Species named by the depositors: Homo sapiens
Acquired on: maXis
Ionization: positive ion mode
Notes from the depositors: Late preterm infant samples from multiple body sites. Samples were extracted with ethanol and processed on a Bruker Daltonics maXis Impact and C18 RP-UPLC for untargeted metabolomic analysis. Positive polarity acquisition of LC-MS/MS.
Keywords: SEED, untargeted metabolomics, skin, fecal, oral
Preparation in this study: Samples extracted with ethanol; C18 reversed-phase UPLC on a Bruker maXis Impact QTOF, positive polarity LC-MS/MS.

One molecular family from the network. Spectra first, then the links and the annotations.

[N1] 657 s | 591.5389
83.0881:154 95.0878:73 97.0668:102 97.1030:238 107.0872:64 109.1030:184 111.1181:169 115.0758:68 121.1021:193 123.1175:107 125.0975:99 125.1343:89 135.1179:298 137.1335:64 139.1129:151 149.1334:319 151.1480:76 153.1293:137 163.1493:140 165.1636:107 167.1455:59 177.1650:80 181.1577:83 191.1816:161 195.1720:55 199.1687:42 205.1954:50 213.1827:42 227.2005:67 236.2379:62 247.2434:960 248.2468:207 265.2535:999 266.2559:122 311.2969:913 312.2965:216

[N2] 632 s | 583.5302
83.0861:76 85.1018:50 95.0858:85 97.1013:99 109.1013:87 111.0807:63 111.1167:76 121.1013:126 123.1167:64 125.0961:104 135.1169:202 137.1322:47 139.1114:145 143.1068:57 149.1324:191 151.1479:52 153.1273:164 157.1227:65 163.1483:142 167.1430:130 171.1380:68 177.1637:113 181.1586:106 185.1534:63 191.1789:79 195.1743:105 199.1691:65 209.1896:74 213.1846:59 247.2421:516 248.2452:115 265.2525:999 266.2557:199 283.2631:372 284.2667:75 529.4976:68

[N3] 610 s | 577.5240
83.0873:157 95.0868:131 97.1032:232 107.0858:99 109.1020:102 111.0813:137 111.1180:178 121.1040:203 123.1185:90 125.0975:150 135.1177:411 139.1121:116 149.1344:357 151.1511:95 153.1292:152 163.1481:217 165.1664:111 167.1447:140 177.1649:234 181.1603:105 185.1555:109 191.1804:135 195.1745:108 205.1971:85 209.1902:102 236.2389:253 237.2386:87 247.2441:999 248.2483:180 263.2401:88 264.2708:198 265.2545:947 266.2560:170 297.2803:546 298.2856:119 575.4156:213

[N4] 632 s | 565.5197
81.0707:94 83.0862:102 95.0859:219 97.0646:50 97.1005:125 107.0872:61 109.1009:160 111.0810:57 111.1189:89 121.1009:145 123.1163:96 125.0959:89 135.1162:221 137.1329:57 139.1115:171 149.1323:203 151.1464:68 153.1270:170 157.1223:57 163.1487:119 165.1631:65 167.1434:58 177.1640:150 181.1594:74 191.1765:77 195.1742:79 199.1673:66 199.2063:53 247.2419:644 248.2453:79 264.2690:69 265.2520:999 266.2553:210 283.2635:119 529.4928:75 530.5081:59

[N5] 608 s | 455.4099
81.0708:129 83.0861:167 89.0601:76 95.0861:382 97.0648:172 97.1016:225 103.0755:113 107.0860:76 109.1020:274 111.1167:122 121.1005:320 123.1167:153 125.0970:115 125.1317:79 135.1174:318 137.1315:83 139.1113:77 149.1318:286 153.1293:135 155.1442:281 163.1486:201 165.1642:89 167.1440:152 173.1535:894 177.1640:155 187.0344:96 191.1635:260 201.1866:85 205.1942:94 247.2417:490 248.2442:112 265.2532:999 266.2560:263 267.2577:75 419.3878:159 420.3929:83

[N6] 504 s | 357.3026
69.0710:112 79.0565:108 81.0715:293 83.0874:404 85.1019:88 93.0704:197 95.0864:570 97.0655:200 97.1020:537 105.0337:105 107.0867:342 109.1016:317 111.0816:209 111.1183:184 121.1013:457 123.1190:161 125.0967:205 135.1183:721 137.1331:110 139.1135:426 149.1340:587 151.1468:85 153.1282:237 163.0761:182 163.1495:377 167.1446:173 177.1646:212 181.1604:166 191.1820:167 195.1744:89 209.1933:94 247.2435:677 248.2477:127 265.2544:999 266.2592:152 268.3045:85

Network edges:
N4 vs N6: delta m/z 208.2171, +C15H28
N3 vs N6: delta m/z 220.2214, +C16H28
N2 vs N4: delta m/z 18.0105, +H2O
N4 vs N5: delta m/z 110.1097, +C8H14
N1 vs N3: delta m/z 14.0150, +CH2

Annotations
N6: Fragments: 265.2544 C18H33O+, 247.2435 C18H31+, 135.1183 C10H15+. C21H40O4, [M+H]+: MG 18:1 or an isomer (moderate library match). Belongs to monoacylglycerol.
N4: Ion formula C36H69O4+; adduct and structure open. Likely class: Fatty Acyls.
N3: Ion formula C37H69O4+; adduct and structure open. Likely class: Fatty Acyls.
N2: Peaks explained: 283.2631 C18H35O2+, 265.2525 C18H33O+, 247.2421 C18H31+, 153.1273 C10H17O+, 149.1324 C11H17+, 135.1169 C10H15+. Likely formula C36H70O5 ([M+H]+, ion C36H71O5+). Likely class: Fatty Acyls. Estimated probability 0.92.
N5: Fragments: 265.2532 C18H33O+, 247.2417 C18H31+, 173.1535 C10H21O2+, 135.1174 C10H15+, 121.1005 C9H13+, 95.0861 C7H11+. Likely formula C28H54O4 ([M+H]+, ion C28H55O4+). Likely class: Fatty Acyls. Estimated probability 0.99.
N1: Fragments: 311.2969 C20H39O2+, 265.2535 C18H33O+, 247.2434 C18H31+, 149.1334 C11H17+, 135.1179 C10H15+, 97.1030 C7H13+. Ion formula C38H71O4+; adduct and structure open. Likely class: Fatty Acyls. Estimated probability 0.94.
